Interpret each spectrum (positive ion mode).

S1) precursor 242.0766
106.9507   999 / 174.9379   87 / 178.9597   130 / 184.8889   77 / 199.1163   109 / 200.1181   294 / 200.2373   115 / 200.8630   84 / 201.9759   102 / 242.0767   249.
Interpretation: No confident match or formula. It comes off at 12.1 min.

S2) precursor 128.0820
59.0607   97 [C2H7N2+ (C3H3NO lost)] / 71.0605   999 [C3H7N2+ (C2H3NO lost)] / 72.0638   31 / 82.0652   68 / 83.0856   27 / 86.0965   37 / 87.0553   45 [C3H7N2O+ (C2H3N lost)] / 99.0554   81 [C4H7N2O+ (CH3N lost)] / 100.0870   390 [C4H10N3+ (CO lost)] / 128.0820   539 [C5H10N3O+ precursor].
Interpretation: Ion C5H10N3O+, likely [M+H]+ of C5H9N3O; structure open. (p = 0.98). It comes off at 12.1 min.

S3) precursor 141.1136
58.0654   30 [C3H8N+ (C3H5N3 lost)] / 71.0604   31 [C3H7N2+ (C3H6N2 lost)] / 85.0760   154 [C4H9N2+ (C2H4N2 lost)] / 98.0713   121 [C4H8N3+ (C2H5N lost)] / 112.0869   358 [C5H10N3+ (CH3N lost)] / 113.0903   14 / 116.9719   6 / 118.9673   11 / 141.1135   999 [C6H13N4+ precursor].
Interpretation: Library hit: Methenamine; C6H12N4; [M+H]+; N12CN3CN(C1)CN(C2)C3. Compound class: Organoheterocyclic compounds / Triazinanes. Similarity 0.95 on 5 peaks. It comes off at 12.1 min.

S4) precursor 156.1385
58.0654   999 [C3H8N+ (C6H10O lost)] / 59.0688   25 / 69.0701   26 / 83.0492   82 [C5H7O+ (C4H11N lost)] / 85.0761   32 / 97.0649   28 / 97.0760   33 / 112.0870   47 / 114.0915   36 / 156.1387   443 [C9H18NO+ precursor].
Interpretation: Ion formula C9H18NO+; adduct and structure open. (p = 1.00). It comes off at 12.1 min.

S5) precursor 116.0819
57.0702   124 / 58.0291   48 [C2H4NO+ (C2H6N2 lost)] / 58.0655   31 / 59.0607   999 [C2H7N2+ (C2H3NO lost)] / 70.0652   93 / 71.0605   822 [C3H7N2+ (CH3NO lost)] / 72.0637   21 / 72.0809   27 / 98.0965   116 / 116.0820   125 [C4H10N3O+ precursor].
Interpretation: Ion C4H10N3O+, likely [M+H]+ of C4H9N3O; structure open. (p = 0.95). It comes off at 12.1 min.
Ranked candidates for C4H9N3O [M+H]+: 5-amino-1,3-diazinan-4-one, NC1CNCNC1=O, p=0.13 | none of these, p=0.87

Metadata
Organism: Alternaria
MS platform: Q Exactive
Sample: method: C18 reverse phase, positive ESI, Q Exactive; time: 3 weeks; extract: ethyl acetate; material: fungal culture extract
Dataset: Chemical and Genetic Fungal Diversity
Repository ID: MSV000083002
